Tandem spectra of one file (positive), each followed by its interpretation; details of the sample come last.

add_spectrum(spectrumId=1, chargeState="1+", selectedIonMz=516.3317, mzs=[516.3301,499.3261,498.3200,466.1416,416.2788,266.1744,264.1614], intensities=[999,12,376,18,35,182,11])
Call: Ion formula C30H46NO6+; adduct and structure open. (p = 1.00). Eluted at 6.5 min.
Peak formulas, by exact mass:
266.1744 = C15H24NO3+
416.2788 = C25H38NO4+
498.3200 = C30H44NO5+
516.3301 = C30H46NO6+ precursor

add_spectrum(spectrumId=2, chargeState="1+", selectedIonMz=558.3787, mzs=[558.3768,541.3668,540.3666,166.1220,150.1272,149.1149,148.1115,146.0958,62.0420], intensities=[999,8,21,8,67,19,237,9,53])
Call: Ion formula probably C33H52NO6+. This ion alone may not settle the call. (p = 0.54). Eluted at 6.4 min.
Peak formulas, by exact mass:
148.1115 = C10H14N+
150.1272 = C10H16N+
540.3666 = C33H50NO5+
558.3768 = C33H52NO6+ precursor

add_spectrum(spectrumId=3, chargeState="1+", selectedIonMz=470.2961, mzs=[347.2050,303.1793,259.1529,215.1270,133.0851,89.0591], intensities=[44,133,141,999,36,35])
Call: C21H44NO10+; most likely C21H40O10 as [M+NH4]+. No structure assigned. (p = 0.98). Eluted at 5.7 min.
Structure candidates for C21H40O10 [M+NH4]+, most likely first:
O=C(O)CCCCCCCC(=O)OCCOCCOCCOCCOCCOCCO (in silico), p=0.21
none of these, p=0.79
Peak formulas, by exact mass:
215.1270 = C11H19O4+

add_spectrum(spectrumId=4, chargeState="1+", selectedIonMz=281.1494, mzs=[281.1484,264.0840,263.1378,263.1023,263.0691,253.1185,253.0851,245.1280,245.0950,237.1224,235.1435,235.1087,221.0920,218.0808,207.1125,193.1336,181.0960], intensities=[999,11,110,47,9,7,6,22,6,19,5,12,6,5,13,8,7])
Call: Ion formula C14H21N2O4+; adduct and structure open. This ion alone may not settle the call. (p = 0.94). Eluted at 1.9 min.
Peak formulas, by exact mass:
181.0960 = C9H13N2O2+
193.1336 = C11H17N2O+
207.1125 = C11H15N2O2+
218.0808 = C12H12NO3+
221.0920 = C11H13N2O3+
235.1435 = C13H19N2O2+
237.1224 = C12H17N2O3+
245.1280 = C14H17N2O2+
263.1378 = C14H19N2O3+
281.1484 = C14H21N2O4+ precursor

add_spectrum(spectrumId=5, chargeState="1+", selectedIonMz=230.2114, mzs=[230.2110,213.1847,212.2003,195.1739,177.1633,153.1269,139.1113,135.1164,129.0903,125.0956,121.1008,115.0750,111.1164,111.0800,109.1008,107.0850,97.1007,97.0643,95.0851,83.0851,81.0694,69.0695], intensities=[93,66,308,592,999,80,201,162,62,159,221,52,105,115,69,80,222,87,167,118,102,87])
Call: Ion formula C13H28NO2+; adduct and structure open. Class: Fatty Acyls. (p = 0.99). Eluted at 6.6 min.
Peak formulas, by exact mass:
69.0695 = C5H9+
81.0694 = C6H9+
83.0851 = C6H11+
95.0851 = C7H11+
97.0643 = C6H9O+
97.1007 = C7H13+
107.0850 = C8H11+
109.1008 = C8H13+
111.0800 = C7H11O+
111.1164 = C8H15+
115.0750 = C6H11O2+
121.1008 = C9H13+
125.0956 = C8H13O+
129.0903 = C7H13O2+
135.1164 = C10H15+
153.1269 = C10H17O+
177.1633 = C13H21+
195.1739 = C13H23O+
212.2003 = C13H26NO+
213.1847 = C13H25O2+
230.2110 = C13H28NO2+ precursor

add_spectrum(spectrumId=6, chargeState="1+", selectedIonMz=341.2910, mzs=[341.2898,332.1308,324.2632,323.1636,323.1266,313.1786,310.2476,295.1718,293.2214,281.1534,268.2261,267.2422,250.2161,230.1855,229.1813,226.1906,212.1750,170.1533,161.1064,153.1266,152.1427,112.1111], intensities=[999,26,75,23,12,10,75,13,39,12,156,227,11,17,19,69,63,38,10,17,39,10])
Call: C18H37N4O2+; most likely C18H36N4O2 as [M+H]+. No structure assigned. (p = 0.80). Eluted at 6.2 min.
Peak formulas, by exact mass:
112.1111 = C7H14N+
152.1427 = C10H18N+
153.1266 = C10H17O+
161.1064 = C10H13N2+
170.1533 = C10H20NO+
212.1750 = C11H22N3O+
226.1906 = C12H24N3O+
230.1855 = C11H24N3O2+
250.2161 = C16H28NO+
267.2422 = C16H31N2O+
268.2261 = C16H30NO2+
310.2476 = C17H32N3O2+
324.2632 = C18H34N3O2+
341.2898 = C18H37N4O2+ precursor

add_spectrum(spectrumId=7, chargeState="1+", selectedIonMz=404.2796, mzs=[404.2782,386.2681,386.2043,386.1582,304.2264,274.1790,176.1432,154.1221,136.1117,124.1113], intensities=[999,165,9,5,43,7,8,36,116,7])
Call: Ion formula C24H38NO4+; adduct and structure open. (p = 0.99). Eluted at 6.7 min.
Peak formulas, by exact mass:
136.1117 = C9H14N+
154.1221 = C9H16NO+
176.1432 = C12H18N+
274.1790 = C17H24NO2+
304.2264 = C19H30NO2+
386.2681 = C24H36NO3+
404.2782 = C24H38NO4+ precursor

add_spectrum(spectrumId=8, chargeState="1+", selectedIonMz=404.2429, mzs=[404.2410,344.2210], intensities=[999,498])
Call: Ion formula C23H34NO5+; adduct and structure open. (p = 0.99). Eluted at 5.1 min.
Peak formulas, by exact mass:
344.2210 = C21H30NO3+
404.2410 = C23H34NO5+ precursor

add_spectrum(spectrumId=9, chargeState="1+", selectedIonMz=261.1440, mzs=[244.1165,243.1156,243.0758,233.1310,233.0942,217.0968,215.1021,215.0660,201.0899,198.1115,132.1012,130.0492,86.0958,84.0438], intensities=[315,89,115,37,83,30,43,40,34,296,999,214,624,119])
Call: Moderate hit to gamma-Glutamylleucine, C(=O)(O)C(N)CCC(O)=NC(CC(C)C)C(=O)O; C11H20N2O5 as [M+H]+. The formula is firmer than the structure. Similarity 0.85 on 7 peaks. Eluted at 2.3 min.
Peak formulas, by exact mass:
84.0438 = C4H6NO+
86.0958 = C5H12N+
130.0492 = C5H8NO3+
132.1012 = C6H14NO2+
198.1115 = C10H16NO3+
244.1165 = C11H18NO5+

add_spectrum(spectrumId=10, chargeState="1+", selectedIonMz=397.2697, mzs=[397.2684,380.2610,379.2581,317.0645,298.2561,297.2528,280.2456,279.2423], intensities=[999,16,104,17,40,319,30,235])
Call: Ion formula probably C21H37N2O5+. (p = 0.57). Eluted at 5.2 min.
Peak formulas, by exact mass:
279.2423 = C17H31N2O+
297.2528 = C17H33N2O2+
379.2581 = C21H35N2O4+
397.2684 = C21H37N2O5+ precursor

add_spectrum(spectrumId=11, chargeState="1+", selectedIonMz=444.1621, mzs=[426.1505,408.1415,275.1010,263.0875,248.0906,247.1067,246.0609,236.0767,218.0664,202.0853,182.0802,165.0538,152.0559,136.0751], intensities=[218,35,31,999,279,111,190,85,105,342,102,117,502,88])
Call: C19H22N7O6+; most likely C19H21N7O6 as [M+H]+. No structure assigned. (p = 0.93). Eluted at 2.0 min.
Peak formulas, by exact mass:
136.0751 = C8H10NO+
152.0559 = C5H6N5O+
165.0538 = C9H9O3+
182.0802 = C9H12NO3+
202.0853 = C12H12NO2+
218.0664 = C9H8N5O2+
236.0767 = C9H10N5O3+
246.0609 = C10H8N5O3+
247.1067 = C13H15N2O3+
248.0906 = C13H14NO4+
263.0875 = C10H11N6O3+
426.1505 = C19H20N7O5+

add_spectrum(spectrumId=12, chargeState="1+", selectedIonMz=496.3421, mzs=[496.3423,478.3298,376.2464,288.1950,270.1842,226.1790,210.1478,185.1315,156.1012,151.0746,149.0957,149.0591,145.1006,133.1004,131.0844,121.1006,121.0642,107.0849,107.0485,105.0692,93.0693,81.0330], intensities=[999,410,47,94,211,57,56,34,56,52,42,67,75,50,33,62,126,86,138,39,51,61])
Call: Ion formula C31H46NO4+; adduct and structure open. (p = 0.98). Eluted at 6.1 min.
Peak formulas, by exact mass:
81.0330 = C5H5O+
93.0693 = C7H9+
105.0692 = C8H9+
107.0485 = C7H7O+
107.0849 = C8H11+
121.0642 = C8H9O+
121.1006 = C9H13+
131.0844 = C10H11+
133.1004 = C10H13+
145.1006 = C11H13+
149.0591 = C9H9O2+
149.0957 = C10H13O+
151.0746 = C9H11O2+
156.1012 = C8H14NO2+
185.1315 = C14H17+
210.1478 = C12H20NO2+
226.1790 = C13H24NO2+
270.1842 = C18H24NO+
288.1950 = C18H26NO2+
376.2464 = C22H34NO4+
478.3298 = C31H44NO3+
496.3423 = C31H46NO4+ precursor

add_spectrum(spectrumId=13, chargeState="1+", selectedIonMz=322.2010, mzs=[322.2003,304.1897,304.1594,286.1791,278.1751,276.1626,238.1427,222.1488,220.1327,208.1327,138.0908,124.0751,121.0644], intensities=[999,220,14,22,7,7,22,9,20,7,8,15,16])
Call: Ion formula C18H28NO4+; adduct and structure open. (p = 1.00). Eluted at 6.3 min.
Peak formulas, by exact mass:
121.0644 = C8H9O+
124.0751 = C7H10NO+
220.1327 = C13H18NO2+
238.1427 = C13H20NO3+
286.1791 = C18H24NO2+
304.1897 = C18H26NO3+
322.2003 = C18H28NO4+ precursor

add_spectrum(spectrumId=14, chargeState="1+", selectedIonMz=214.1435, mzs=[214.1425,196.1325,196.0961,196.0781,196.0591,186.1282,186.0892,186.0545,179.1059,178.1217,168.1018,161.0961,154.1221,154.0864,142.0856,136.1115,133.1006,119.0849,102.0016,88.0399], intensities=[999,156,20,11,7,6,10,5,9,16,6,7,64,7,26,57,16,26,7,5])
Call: C11H20NO3+; most likely C11H19NO3 as [M+H]+. No structure assigned. (p = 0.98). Eluted at 2.0 min.
Peak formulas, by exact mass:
119.0849 = C9H11+
133.1006 = C10H13+
136.1115 = C9H14N+
142.0856 = C7H12NO2+
154.0864 = C8H12NO2+
154.1221 = C9H16NO+
161.0961 = C11H13O+
178.1217 = C11H16NO+
179.1059 = C11H15O2+
196.1325 = C11H18NO2+
214.1425 = C11H20NO3+ precursor

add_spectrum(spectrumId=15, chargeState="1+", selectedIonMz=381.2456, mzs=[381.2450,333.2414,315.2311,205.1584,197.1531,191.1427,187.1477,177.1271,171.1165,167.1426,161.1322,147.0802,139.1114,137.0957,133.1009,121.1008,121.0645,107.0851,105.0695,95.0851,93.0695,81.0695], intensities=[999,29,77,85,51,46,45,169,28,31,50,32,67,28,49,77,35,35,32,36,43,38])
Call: The ion is best explained as C22H37O3S+. Eluted at 6.9 min.
Peak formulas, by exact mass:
81.0695 = C6H9+
93.0695 = C7H9+
95.0851 = C7H11+
105.0695 = C8H9+
107.0851 = C8H11+
121.0645 = C8H9O+
121.1008 = C9H13+
133.1009 = C10H13+
137.0957 = C9H13O+
139.1114 = C9H15O+
147.0802 = C10H11O+
161.1322 = C12H17+
167.1426 = C11H19O+
171.1165 = C13H15+
177.1271 = C12H17O+
187.1477 = C14H19+
191.1427 = C13H19O+
197.1531 = C12H21O2+
205.1584 = C14H21O+
315.2311 = C21H31O2+
333.2414 = C21H33O3+
381.2450 = C22H37O3S+ precursor

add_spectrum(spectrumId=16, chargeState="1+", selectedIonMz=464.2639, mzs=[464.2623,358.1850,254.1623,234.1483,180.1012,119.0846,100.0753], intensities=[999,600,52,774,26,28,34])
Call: Ion formula probably C25H38NO7+. (p = 0.54). Eluted at 4.7 min.
Peak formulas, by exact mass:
100.0753 = C5H10NO+
234.1483 = C14H20NO2+
358.1850 = C17H28NO7+
464.2623 = C25H38NO7+ precursor

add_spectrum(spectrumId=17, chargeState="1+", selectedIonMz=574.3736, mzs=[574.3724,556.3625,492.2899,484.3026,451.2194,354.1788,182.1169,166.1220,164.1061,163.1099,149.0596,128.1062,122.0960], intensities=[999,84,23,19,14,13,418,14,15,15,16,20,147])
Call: Formula C33H51NO7 ([M+H]+), rings plus double bonds: 9. No structure assigned. Eluted at 6.2 min.
Peak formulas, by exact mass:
122.0960 = C8H12N+
128.1062 = C7H14NO+
182.1169 = C10H16NO2+
484.3026 = C29H42NO5+
556.3625 = C33H50NO6+
574.3724 = C33H52NO7+ precursor

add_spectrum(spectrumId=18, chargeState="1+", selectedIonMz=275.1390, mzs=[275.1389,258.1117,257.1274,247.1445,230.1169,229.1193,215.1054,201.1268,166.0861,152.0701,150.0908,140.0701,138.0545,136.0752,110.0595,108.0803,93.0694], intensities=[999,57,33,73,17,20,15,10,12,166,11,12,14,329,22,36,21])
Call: C15H19N2O3+; most likely C15H18N2O3 as [M+H]+. No structure assigned. (p = 0.97). Eluted at 4.7 min.
Peak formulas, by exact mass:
93.0694 = C7H9+
108.0803 = C7H10N+
110.0595 = C6H8NO+
136.0752 = C8H10NO+
138.0545 = C7H8NO2+
152.0701 = C8H10NO2+
215.1054 = C14H15O2+
230.1169 = C14H16NO2+
257.1274 = C15H17N2O2+
258.1117 = C15H16NO3+
275.1389 = C15H19N2O3+ precursor

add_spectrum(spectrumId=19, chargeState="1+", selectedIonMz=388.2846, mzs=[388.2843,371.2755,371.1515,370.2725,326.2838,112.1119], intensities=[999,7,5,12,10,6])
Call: Ion formula C24H38NO3+; adduct and structure open. (p = 0.98). Eluted at 4.6 min.
Peak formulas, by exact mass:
112.1119 = C7H14N+
326.2838 = C23H36N+
370.2725 = C24H36NO2+
388.2843 = C24H38NO3+ precursor

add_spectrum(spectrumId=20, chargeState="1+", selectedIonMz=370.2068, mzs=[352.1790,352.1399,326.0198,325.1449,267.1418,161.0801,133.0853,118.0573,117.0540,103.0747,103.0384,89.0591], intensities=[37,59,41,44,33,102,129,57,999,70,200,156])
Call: C15H32NO9+; most likely C15H28O9 as [M+NH4]+. No structure assigned. Class: Carboxylic acids and derivatives. (p = 0.95). Eluted at 3.4 min.
Structure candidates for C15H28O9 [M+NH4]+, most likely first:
COC(=O)CCOCCOCCOCCOCCOCC(=O)OC, p=0.18
COC(=O)CCOCCOCCOCCOCCOCCC(=O)O, p=0.13
CCOC(=O)COCCOCCOCCOCCOCC(=O)OC (in silico), p=0.09
none of these, p=0.60
Peak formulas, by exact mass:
89.0591 = C4H9O2+
103.0384 = C4H7O3+
103.0747 = C5H11O2+
117.0540 = C5H9O3+
133.0853 = C6H13O3+
161.0801 = C7H13O4+

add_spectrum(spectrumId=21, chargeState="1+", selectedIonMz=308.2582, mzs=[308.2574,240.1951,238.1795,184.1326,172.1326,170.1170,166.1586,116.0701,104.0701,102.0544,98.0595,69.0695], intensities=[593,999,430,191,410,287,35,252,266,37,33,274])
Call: Ion formula C19H34NO2+; adduct and structure open. (p = 1.00). Eluted at 5.9 min.
Peak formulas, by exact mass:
69.0695 = C5H9+
104.0701 = C4H10NO2+
116.0701 = C5H10NO2+
170.1170 = C9H16NO2+
172.1326 = C9H18NO2+
184.1326 = C10H18NO2+
238.1795 = C14H24NO2+
240.1951 = C14H26NO2+
308.2574 = C19H34NO2+ precursor

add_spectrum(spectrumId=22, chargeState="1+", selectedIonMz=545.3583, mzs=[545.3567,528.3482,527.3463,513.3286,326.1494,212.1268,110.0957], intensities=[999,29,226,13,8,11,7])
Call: Ion formula probably C31H49N2O6+. (p = 0.68). Eluted at 6.6 min.
Peak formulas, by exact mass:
212.1268 = C11H18NO3+
527.3463 = C31H47N2O5+
545.3567 = C31H49N2O6+ precursor

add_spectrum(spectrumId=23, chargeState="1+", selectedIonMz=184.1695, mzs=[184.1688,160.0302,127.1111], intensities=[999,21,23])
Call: Ion formula C11H22NO+; adduct and structure open. (p = 1.00). Eluted at 4.8 min.
Structure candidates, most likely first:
N-(2-hydroxypropyl)octanamide, CCCCCCCC(=O)NCC(C)O as [M+H-H2O]+, p=0.05
N-cyclopropyloctanamide, CCCCCCCC(=O)NC1CC1 as [M+H]+, p=0.04
N-(3-hydroxypropyl)octanamide, CCCCCCCC(=O)NCCCO as [M+H-H2O]+ (in silico), p=0.03
none of these, p=0.88
Peak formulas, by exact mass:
127.1111 = C8H15O+
184.1688 = C11H22NO+ precursor

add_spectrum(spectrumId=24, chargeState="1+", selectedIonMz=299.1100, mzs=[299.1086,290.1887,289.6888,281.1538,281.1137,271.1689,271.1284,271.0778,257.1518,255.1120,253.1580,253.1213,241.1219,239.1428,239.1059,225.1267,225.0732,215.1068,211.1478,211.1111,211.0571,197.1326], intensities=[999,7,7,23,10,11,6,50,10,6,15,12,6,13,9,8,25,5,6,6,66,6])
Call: Triethyl citrate, CCOC(=O)CC(O)(CC(=O)OCC)C(=O)OCC or a close isomer (C12H20O7, [M+Na]+). (p = 0.94). Eluted at 6.1 min.
Structure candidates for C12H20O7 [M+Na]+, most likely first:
Triethyl citrate, CCOC(=O)CC(O)(CC(=O)OCC)C(=O)OCC, p=0.39
none of these, p=0.61
Peak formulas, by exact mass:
211.0571 = C8H12NaO5+
225.0732 = C9H14NaO5+
271.0778 = C10H16NaO7+
299.1086 = C12H20NaO7+ precursor

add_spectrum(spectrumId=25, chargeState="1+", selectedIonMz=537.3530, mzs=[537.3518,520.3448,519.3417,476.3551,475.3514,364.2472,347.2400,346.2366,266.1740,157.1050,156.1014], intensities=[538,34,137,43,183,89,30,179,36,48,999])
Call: Ion formula probably C29H49N2O7+. (p = 0.85). Eluted at 4.4 min.
Peak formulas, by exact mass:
156.1014 = C8H14NO2+
346.2366 = C21H32NO3+
364.2472 = C21H34NO4+
475.3514 = C28H47N2O4+
519.3417 = C29H47N2O6+
537.3518 = C29H49N2O7+ precursor

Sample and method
Source given for the study: environmental samples
Mass spectrometer: LTQ Orbitrap Elite
Material: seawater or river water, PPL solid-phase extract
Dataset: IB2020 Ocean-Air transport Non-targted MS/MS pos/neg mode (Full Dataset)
